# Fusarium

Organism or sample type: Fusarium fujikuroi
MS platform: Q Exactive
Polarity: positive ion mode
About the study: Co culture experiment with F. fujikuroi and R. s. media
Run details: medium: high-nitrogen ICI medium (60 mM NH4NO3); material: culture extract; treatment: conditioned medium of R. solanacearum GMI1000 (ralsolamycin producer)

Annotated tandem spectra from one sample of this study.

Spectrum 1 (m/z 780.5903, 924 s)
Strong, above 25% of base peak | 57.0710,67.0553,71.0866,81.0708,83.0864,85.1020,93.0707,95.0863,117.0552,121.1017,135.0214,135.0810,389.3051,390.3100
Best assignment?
The ion is C45H83NO7P+.
Peak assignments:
  389.3051 = C25H41O3+
  135.0810 = C9H11O+
  135.0214 = C4H8O3P+
  121.1017 = C9H13+
  117.0552 = C5H9O3+
  95.0863 = C7H11+
  93.0707 = C7H9+
  85.1020 = C6H13+
  83.0864 = C6H11+
  81.0708 = C6H9+
  71.0866 = C5H11+
  67.0553 = C5H7+
  57.0710 = C4H9+

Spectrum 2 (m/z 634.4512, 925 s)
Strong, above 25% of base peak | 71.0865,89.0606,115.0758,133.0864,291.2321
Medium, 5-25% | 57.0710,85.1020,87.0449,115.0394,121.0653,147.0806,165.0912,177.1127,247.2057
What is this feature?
The ion is C33H64NO10+.
Peak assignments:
  291.2321 = C19H31O2+
  247.2057 = C17H27O+
  177.1127 = C8H17O4+
  165.0912 = C10H13O2+
  147.0806 = C10H11O+
  133.0864 = C6H13O3+
  121.0653 = C8H9O+
  115.0758 = C6H11O2+
  115.0394 = C5H7O3+
  89.0606 = C4H9O2+
  87.0449 = C4H7O2+
  85.1020 = C6H13+
  71.0865 = C5H11+
  57.0710 = C4H9+

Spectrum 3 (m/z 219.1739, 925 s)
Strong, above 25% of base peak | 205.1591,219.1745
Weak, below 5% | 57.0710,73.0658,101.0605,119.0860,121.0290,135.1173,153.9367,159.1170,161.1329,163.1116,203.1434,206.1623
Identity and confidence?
The ion is C15H23O+.
Peak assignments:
  219.1745 = C15H23O+ (precursor)
  205.1591 = C14H21O+ (loss of CH2)
  203.1434 = C14H19O+ (loss of CH4)
  163.1116 = C11H15O+ (loss of C4H8)
  161.1329 = C12H17+ (loss of C3H6O)
  159.1170 = C12H15+ (loss of C3H8O)
  135.1173 = C10H15+ (loss of C5H8O)
  119.0860 = C9H11+ (loss of C6H12O)
  73.0658 = C4H9O+ (loss of C11H14)
  57.0710 = C4H9+ (loss of C11H14O)
Possible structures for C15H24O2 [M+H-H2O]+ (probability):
  2,6-di-tert-butyl-4-methoxyphenol, COc1cc(C(C)(C)C)c(O)c(C(C)(C)C)c1, p=0.12
  3,5-Di-tert-butyl-4-hydroxybenzyl alcohol, CC(C)(C)c1cc(CO)cc(C(C)(C)C)c1O, p=0.10
  other, p=0.78

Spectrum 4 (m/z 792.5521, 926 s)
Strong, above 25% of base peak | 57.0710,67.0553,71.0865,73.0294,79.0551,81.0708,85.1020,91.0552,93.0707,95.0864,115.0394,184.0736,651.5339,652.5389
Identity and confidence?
The ion is C45H79NO8P+.
Peak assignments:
  184.0736 = C5H15NO4P+
  115.0394 = C5H7O3+
  95.0864 = C7H11+
  93.0707 = C7H9+
  91.0552 = C7H7+
  85.1020 = C6H13+
  81.0708 = C6H9+
  79.0551 = C6H7+
  73.0294 = C3H5O2+
  71.0865 = C5H11+
  67.0553 = C5H7+
  57.0710 = C4H9+

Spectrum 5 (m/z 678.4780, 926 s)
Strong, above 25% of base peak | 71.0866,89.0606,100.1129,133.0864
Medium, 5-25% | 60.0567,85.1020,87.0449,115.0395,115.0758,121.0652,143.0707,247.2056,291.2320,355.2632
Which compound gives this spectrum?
The ion is C35H68NO11+. Likely class: Phenol ethers.
Peak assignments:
  355.2632 = C24H35O2+
  291.2320 = C19H31O2+
  247.2056 = C17H27O+
  133.0864 = C6H13O3+
  121.0652 = C8H9O+
  115.0758 = C6H11O2+
  115.0395 = C5H7O3+
  89.0606 = C4H9O2+
  87.0449 = C4H7O2+
  85.1020 = C6H13+
  71.0866 = C5H11+

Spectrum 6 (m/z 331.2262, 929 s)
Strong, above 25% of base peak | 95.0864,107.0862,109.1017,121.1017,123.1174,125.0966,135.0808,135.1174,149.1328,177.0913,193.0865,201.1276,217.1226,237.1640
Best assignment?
The ion is C21H31O3+.
Peak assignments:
  237.1640 = C18H21+ (loss of C3H10O3)
  217.1226 = C14H17O2+ (loss of C7H14O)
  201.1276 = C14H17O+ (loss of C7H14O2)
  193.0865 = C11H13O3+ (loss of C10H18)
  177.0913 = C11H13O2+ (loss of C10H18O)
  149.1328 = C11H17+ (loss of C10H14O3)
  135.1174 = C10H15+ (loss of C11H16O3)
  135.0808 = C9H11O+ (loss of C12H20O2)
  125.0966 = C8H13O+
  123.1174 = C9H15+
  121.1017 = C9H13+
  109.1017 = C8H13+
  107.0862 = C8H11+
  95.0864 = C7H11+

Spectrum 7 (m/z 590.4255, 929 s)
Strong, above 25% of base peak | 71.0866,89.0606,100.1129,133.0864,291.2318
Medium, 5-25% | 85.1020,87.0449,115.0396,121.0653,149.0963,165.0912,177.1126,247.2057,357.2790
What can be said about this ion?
The ion is C31H60NO9+.
Peak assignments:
  291.2318 = C19H31O2+
  247.2057 = C17H27O+
  165.0912 = C10H13O2+
  149.0963 = C10H13O+
  121.0653 = C8H9O+
  115.0396 = C5H7O3+
  87.0449 = C4H7O2+
  85.1020 = C6H13+
  71.0866 = C5H11+

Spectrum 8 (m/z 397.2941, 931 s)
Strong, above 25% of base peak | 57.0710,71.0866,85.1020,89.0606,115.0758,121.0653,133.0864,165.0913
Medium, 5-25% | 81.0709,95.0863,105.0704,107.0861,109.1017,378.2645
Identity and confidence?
Likely formula C23H40O5 ([M+H]+, ion C23H41O5+).
Peak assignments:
  165.0913 = C10H13O2+
  121.0653 = C8H9O+
  115.0758 = C6H11O2+
  109.1017 = C8H13+
  107.0861 = C8H11+
  105.0704 = C8H9+
  95.0863 = C7H11+
  85.1020 = C6H13+
  81.0709 = C6H9+
  71.0866 = C5H11+
  57.0710 = C4H9+
Possible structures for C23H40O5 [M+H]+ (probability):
  nonoxynol 4, CCCCCCCCCc1ccc(OCCOCCOCCOCCO)cc1, p=0.47
  CCCCCCC(C)(C)c1ccc(OCCOCCOCCOCCO)cc1, p=0.05
  other, p=0.48

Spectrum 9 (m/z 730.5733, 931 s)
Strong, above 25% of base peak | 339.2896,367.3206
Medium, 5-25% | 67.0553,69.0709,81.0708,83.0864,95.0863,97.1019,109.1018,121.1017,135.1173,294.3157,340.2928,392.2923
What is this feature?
The ion is C41H81NO7P+.
Peak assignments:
  392.2923 = C20H43NO4P+
  367.3206 = C23H43O3+
  339.2896 = C21H39O3+
  294.3157 = C20H40N+
  135.1173 = C10H15+
  121.1017 = C9H13+
  109.1018 = C8H13+
  97.1019 = C7H13+
  95.0863 = C7H11+
  83.0864 = C6H11+
  81.0708 = C6H9+
  69.0709 = C5H9+
  67.0553 = C5H7+

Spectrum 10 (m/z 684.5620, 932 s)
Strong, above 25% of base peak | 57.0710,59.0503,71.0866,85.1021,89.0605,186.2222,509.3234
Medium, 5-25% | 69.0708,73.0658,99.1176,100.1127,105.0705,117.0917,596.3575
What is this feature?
The ion is C36H78NO10+.
Peak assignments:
  186.2222 = C12H28N+
  117.0917 = C6H13O2+
  105.0705 = C8H9+
  99.1176 = C7H15+
  85.1021 = C6H13+
  73.0658 = C4H9O+
  71.0866 = C5H11+
  69.0708 = C5H9+
  59.0503 = C3H7O+
  57.0710 = C4H9+

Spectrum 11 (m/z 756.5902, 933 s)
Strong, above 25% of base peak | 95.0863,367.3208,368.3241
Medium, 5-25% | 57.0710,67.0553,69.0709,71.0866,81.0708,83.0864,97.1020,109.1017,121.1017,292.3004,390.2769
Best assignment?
Likely formula C43H82NO7P ([M+H]+, ion C43H83NO7P+). Likely class: Glycerophospholipids.
Peak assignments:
  390.2769 = C20H41NO4P+
  367.3208 = C23H43O3+
  292.3004 = C20H38N+
  121.1017 = C9H13+
  109.1017 = C8H13+
  97.1020 = C7H13+
  95.0863 = C7H11+
  83.0864 = C6H11+
  81.0708 = C6H9+
  71.0866 = C5H11+
  69.0709 = C5H9+
  67.0553 = C5H7+
  57.0710 = C4H9+

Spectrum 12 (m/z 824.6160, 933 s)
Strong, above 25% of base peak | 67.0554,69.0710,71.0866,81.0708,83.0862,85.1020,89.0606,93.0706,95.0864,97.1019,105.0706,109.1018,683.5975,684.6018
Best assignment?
The ion is C47H87NO8P+.
Peak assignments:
  683.5975 = C45H79O4+ (loss of C2H8NO4P)
  109.1018 = C8H13+
  105.0706 = C8H9+
  97.1019 = C7H13+
  95.0864 = C7H11+
  93.0706 = C7H9+
  85.1020 = C6H13+
  83.0862 = C6H11+
  81.0708 = C6H9+
  71.0866 = C5H11+
  69.0710 = C5H9+
  67.0554 = C5H7+

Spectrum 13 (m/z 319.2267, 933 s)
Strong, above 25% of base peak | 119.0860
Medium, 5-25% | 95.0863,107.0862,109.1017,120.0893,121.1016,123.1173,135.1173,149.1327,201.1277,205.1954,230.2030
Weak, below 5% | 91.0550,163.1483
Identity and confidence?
The ion is C20H31O3+.
Peak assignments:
  205.1954 = C15H25+ (loss of C5H6O3)
  201.1277 = C14H17O+ (loss of C6H14O2)
  149.1327 = C11H17+ (loss of C9H14O3)
  135.1173 = C10H15+ (loss of C10H16O3)
  123.1173 = C9H15+ (loss of C11H16O3)
  121.1016 = C9H13+ (loss of C11H18O3)
  119.0860 = C9H11+
  109.1017 = C8H13+
  107.0862 = C8H11+
  95.0863 = C7H11+
  91.0550 = C7H7+
Possible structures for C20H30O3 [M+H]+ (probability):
  Aframodial, CC1(C)CCCC2(C)C1CCC1(CO1)C2CC=C(C=O)CC=O, p=0.10
  CC1(C)CCCC2(C)C1CCC1(C)OC3OC(=O)C=C3CCC12, p=0.03
  other, p=0.87

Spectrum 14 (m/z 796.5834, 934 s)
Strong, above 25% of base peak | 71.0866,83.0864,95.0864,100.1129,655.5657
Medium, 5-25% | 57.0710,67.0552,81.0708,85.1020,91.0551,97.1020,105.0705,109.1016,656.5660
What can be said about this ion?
[M+H]+ of PE 40:4, C45H82NO8P (rule-based lipid annotation).
Peak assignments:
  656.5660 = C42H74NO4+ (loss of C3H9O4P)
  655.5657 = C43H75O4+ (loss of C2H8NO4P)
  109.1016 = C8H13+
  105.0705 = C8H9+
  100.1129 = C6H14N+
  97.1020 = C7H13+
  95.0864 = C7H11+
  91.0551 = C7H7+
  85.1020 = C6H13+
  83.0864 = C6H11+
  81.0708 = C6H9+
  71.0866 = C5H11+
  67.0552 = C5H7+
  57.0710 = C4H9+

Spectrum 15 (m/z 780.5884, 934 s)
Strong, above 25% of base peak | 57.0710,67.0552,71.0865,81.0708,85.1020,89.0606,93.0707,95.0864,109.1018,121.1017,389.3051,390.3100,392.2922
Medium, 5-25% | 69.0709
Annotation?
The ion is C45H83NO7P+. Likely class: Glycerophospholipids.
Peak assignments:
  392.2922 = C20H43NO4P+
  389.3051 = C25H41O3+
  121.1017 = C9H13+
  109.1018 = C8H13+
  95.0864 = C7H11+
  93.0707 = C7H9+
  85.1020 = C6H13+
  81.0708 = C6H9+
  71.0865 = C5H11+
  69.0709 = C5H9+
  67.0552 = C5H7+
  57.0710 = C4H9+

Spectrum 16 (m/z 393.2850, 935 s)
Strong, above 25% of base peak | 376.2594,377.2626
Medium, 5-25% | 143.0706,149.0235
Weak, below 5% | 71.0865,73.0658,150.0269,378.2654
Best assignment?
Tentative composition C21H37N4O3+.
Peak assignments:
  376.2594 = C21H34N3O3+ (loss of NH3)
  149.0235 = C8H5O3+
  71.0865 = C5H11+
Possible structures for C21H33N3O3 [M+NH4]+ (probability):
  CC(C)(C)C(=O)Nc1cc(NC(=O)C(C)(C)C)cc(NC(=O)C(C)(C)C)c1, p=0.25
  other, p=0.75

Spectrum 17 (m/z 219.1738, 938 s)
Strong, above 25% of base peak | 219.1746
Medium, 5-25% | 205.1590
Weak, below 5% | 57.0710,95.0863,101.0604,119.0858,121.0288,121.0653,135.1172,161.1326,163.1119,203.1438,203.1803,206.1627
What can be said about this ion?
The ion is C15H23O+.
Peak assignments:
  219.1746 = C15H23O+ (precursor)
  205.1590 = C14H21O+ (loss of CH2)
  203.1438 = C14H19O+ (loss of CH4)
  163.1119 = C11H15O+ (loss of C4H8)
  161.1326 = C12H17+ (loss of C3H6O)
  135.1172 = C10H15+ (loss of C5H8O)
  121.0653 = C8H9O+ (loss of C7H14)
  119.0858 = C9H11+ (loss of C6H12O)
  95.0863 = C7H11+ (loss of C8H12O)
  57.0710 = C4H9+ (loss of C11H14O)
Possible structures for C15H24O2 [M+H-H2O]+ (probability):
  2,6-di-tert-butyl-4-methoxyphenol, COc1cc(C(C)(C)C)c(O)c(C(C)(C)C)c1, p=0.12
  3,5-Di-tert-butyl-4-hydroxybenzyl alcohol, CC(C)(C)c1cc(CO)cc(C(C)(C)C)c1O, p=0.10
  other, p=0.78

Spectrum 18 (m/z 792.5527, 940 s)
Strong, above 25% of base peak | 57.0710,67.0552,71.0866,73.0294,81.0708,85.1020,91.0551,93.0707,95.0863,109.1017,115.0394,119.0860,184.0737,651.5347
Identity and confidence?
The ion is C45H79NO8P+.
Peak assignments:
  184.0737 = C5H15NO4P+
  119.0860 = C9H11+
  115.0394 = C5H7O3+
  109.1017 = C8H13+
  95.0863 = C7H11+
  93.0707 = C7H9+
  91.0551 = C7H7+
  85.1020 = C6H13+
  81.0708 = C6H9+
  73.0294 = C3H5O2+
  71.0866 = C5H11+
  67.0552 = C5H7+
  57.0710 = C4H9+

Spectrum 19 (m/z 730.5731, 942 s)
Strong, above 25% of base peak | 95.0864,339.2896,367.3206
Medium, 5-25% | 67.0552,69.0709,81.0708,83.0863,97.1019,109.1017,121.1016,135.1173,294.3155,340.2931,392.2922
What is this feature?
The ion is C41H81NO7P+.
Peak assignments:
  392.2922 = C20H43NO4P+
  367.3206 = C23H43O3+
  339.2896 = C21H39O3+
  294.3155 = C20H40N+
  135.1173 = C10H15+
  121.1016 = C9H13+
  109.1017 = C8H13+
  97.1019 = C7H13+
  95.0864 = C7H11+
  83.0863 = C6H11+
  81.0708 = C6H9+
  69.0709 = C5H9+
  67.0552 = C5H7+

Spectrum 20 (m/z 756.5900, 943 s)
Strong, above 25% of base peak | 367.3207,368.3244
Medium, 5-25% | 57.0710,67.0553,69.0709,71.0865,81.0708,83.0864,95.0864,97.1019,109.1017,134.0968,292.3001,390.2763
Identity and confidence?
Likely formula C43H82NO7P ([M+H]+, ion C43H83NO7P+). Likely class: Glycerophospholipids.
Peak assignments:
  390.2763 = C24H38O4+•
  367.3207 = C23H43O3+
  292.3001 = C20H38N+
  134.0968 = C9H12N+
  109.1017 = C8H13+
  97.1019 = C7H13+
  95.0864 = C7H11+
  83.0864 = C6H11+
  81.0708 = C6H9+
  71.0865 = C5H11+
  69.0709 = C5H9+
  67.0553 = C5H7+
  57.0710 = C4H9+

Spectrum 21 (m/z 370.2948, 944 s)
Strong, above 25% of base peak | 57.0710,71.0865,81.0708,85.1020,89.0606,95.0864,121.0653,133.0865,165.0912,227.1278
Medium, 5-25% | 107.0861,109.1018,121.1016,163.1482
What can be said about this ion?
Likely formula C21H36O4 ([M+NH4]+, ion C21H40NO4+). Likely class: Phenol ethers.
Peak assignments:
  227.1278 = C12H19O4+ (loss of C9H21N)
  165.0912 = C10H13O2+
  163.1482 = C12H19+
  121.1016 = C9H13+
  121.0653 = C8H9O+
  109.1018 = C8H13+
  107.0861 = C8H11+
  95.0864 = C7H11+
  85.1020 = C6H13+
  81.0708 = C6H9+
  71.0865 = C5H11+
  57.0710 = C4H9+
Possible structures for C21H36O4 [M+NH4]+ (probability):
  CCCCCCC(C)(C)c1ccc(OCCOCCOCCO)cc1, p=0.30
  other, p=0.70

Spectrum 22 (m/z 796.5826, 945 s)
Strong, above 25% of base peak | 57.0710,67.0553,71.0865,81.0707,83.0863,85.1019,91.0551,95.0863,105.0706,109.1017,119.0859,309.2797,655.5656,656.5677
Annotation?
Fragments are those of a phosphatidylethanolamine. Mass fits PE 40:4, C45H82NO8P, as [M+H]+.
Peak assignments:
  655.5656 = C43H75O4+ (loss of C2H8NO4P)
  309.2797 = C20H37O2+
  119.0859 = C9H11+
  109.1017 = C8H13+
  105.0706 = C8H9+
  95.0863 = C7H11+
  91.0551 = C7H7+
  85.1019 = C6H13+
  83.0863 = C6H11+
  81.0707 = C6H9+
  71.0865 = C5H11+
  67.0553 = C5H7+
  57.0710 = C4H9+

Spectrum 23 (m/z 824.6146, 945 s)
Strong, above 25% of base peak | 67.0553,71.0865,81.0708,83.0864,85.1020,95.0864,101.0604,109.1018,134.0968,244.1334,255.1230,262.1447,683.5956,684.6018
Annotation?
Lipid: PE 42:4 (C47H86NO8P, [M+H]+).
Peak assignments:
  262.1447 = C15H20NO3+
  255.1230 = C13H19O5+
  244.1334 = C15H18NO2+
  134.0968 = C9H12N+
  109.1018 = C8H13+
  101.0604 = C5H9O2+
  95.0864 = C7H11+
  85.1020 = C6H13+
  83.0864 = C6H11+
  81.0708 = C6H9+
  71.0865 = C5H11+
  67.0553 = C5H7+

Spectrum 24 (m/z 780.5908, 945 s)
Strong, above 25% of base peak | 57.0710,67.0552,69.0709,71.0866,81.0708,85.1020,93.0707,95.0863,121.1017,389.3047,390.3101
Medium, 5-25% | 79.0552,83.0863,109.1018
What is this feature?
The ion is C45H83NO7P+.
Peak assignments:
  389.3047 = C25H41O3+
  121.1017 = C9H13+
  109.1018 = C8H13+
  95.0863 = C7H11+
  93.0707 = C7H9+
  85.1020 = C6H13+
  83.0863 = C6H11+
  81.0708 = C6H9+
  79.0552 = C6H7+
  71.0866 = C5H11+
  69.0709 = C5H9+
  67.0552 = C5H7+
  57.0710 = C4H9+

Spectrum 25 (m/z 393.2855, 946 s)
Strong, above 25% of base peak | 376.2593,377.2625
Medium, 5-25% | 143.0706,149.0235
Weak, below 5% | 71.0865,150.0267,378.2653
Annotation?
Tentative composition C21H37N4O3+.
Peak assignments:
  376.2593 = C21H34N3O3+ (loss of NH3)
  149.0235 = C8H5O3+
  71.0865 = C5H11+
Possible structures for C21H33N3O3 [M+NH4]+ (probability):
  CC(C)(C)C(=O)Nc1cc(NC(=O)C(C)(C)C)cc(NC(=O)C(C)(C)C)c1, p=0.25
  other, p=0.75

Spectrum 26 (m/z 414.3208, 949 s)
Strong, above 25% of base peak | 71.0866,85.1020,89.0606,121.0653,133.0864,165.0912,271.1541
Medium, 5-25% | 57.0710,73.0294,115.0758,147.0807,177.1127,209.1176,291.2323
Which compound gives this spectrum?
The ion is C23H44NO5+.
Peak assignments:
  271.1541 = C14H23O5+ (loss of C9H21N)
  209.1176 = C12H17O3+
  165.0912 = C10H13O2+
  147.0807 = C10H11O+
  121.0653 = C8H9O+
  115.0758 = C6H11O2+
  85.1020 = C6H13+
  73.0294 = C3H5O2+
  71.0866 = C5H11+
  57.0710 = C4H9+

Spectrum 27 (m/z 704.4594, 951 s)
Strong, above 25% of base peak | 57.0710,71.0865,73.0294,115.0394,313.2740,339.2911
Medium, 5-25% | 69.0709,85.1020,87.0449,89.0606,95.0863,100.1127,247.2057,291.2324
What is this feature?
Likely formula C36H62O12 ([M+NH4]+, ion C36H66NO12+).
Peak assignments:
  339.2911 = C21H39O3+
  313.2740 = C19H37O3+
  291.2324 = C19H31O2+
  247.2057 = C17H27O+
  115.0394 = C5H7O3+
  95.0863 = C7H11+
  89.0606 = C4H9O2+
  87.0449 = C4H7O2+
  85.1020 = C6H13+
  73.0294 = C3H5O2+
  71.0865 = C5H11+
  69.0709 = C5H9+
  57.0710 = C4H9+

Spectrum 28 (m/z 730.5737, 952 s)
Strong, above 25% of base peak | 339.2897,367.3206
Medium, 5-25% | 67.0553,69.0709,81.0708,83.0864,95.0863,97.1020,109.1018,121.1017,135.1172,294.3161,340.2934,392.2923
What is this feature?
The ion is C41H81NO7P+.
Peak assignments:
  392.2923 = C20H43NO4P+
  367.3206 = C23H43O3+
  339.2897 = C21H39O3+
  294.3161 = C20H40N+
  135.1172 = C10H15+
  121.1017 = C9H13+
  109.1018 = C8H13+
  97.1020 = C7H13+
  95.0863 = C7H11+
  83.0864 = C6H11+
  81.0708 = C6H9+
  69.0709 = C5H9+
  67.0553 = C5H7+

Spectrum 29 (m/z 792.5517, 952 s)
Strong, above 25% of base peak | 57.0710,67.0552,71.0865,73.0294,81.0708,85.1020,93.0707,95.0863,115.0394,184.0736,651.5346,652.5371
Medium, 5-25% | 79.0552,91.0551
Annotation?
The ion is C45H79NO8P+. Likely class: Glycerophospholipids.
Peak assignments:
  184.0736 = C5H15NO4P+
  115.0394 = C5H7O3+
  95.0863 = C7H11+
  93.0707 = C7H9+
  91.0551 = C7H7+
  85.1020 = C6H13+
  81.0708 = C6H9+
  79.0552 = C6H7+
  73.0294 = C3H5O2+
  71.0865 = C5H11+
  67.0552 = C5H7+
  57.0710 = C4H9+

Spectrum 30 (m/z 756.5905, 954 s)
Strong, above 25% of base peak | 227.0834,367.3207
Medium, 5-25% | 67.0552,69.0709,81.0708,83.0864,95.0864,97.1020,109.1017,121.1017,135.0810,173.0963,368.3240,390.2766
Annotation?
Likely formula C43H82NO7P ([M+H]+, ion C43H83NO7P+). Likely class: Glycerophospholipids.
Peak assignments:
  390.2766 = C20H41NO4P+
  367.3207 = C23H43O3+
  227.0834 = C11H16O3P+
  173.0963 = C12H13O+
  135.0810 = C9H11O+
  121.1017 = C9H13+
  109.1017 = C8H13+
  97.1020 = C7H13+
  95.0864 = C7H11+
  83.0864 = C6H11+
  81.0708 = C6H9+
  69.0709 = C5H9+
  67.0552 = C5H7+

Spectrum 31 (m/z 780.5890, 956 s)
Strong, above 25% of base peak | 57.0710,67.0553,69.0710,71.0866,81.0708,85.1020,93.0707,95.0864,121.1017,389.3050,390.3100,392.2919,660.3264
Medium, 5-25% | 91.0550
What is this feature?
The ion is C45H83NO7P+.
Peak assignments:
  392.2919 = C24H40O4+•
  389.3050 = C25H41O3+
  121.1017 = C9H13+
  95.0864 = C7H11+
  93.0707 = C7H9+
  91.0550 = C7H7+
  85.1020 = C6H13+
  81.0708 = C6H9+
  71.0866 = C5H11+
  69.0710 = C5H9+
  67.0553 = C5H7+
  57.0710 = C4H9+

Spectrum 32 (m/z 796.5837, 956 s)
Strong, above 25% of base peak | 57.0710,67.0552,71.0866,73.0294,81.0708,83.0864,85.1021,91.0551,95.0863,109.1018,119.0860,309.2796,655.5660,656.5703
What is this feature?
Level 3: PE 40:4 | C45H82NO8P | [M+H]+.
Peak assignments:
  655.5660 = C43H75O4+ (loss of C2H8NO4P)
  309.2796 = C20H37O2+
  119.0860 = C9H11+
  109.1018 = C8H13+
  95.0863 = C7H11+
  91.0551 = C7H7+
  85.1021 = C6H13+
  83.0864 = C6H11+
  81.0708 = C6H9+
  73.0294 = C3H5O2+
  71.0866 = C5H11+
  67.0552 = C5H7+
  57.0710 = C4H9+

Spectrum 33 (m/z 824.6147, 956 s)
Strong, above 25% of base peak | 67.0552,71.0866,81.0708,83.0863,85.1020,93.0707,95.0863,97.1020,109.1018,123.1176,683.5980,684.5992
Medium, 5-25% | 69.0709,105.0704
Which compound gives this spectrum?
The ion is C47H87NO8P+.
Peak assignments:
  683.5980 = C45H79O4+ (loss of C2H8NO4P)
  123.1176 = C9H15+
  109.1018 = C8H13+
  105.0704 = C8H9+
  97.1020 = C7H13+
  95.0863 = C7H11+
  93.0707 = C7H9+
  85.1020 = C6H13+
  83.0863 = C6H11+
  81.0708 = C6H9+
  71.0866 = C5H11+
  69.0709 = C5H9+
  67.0552 = C5H7+
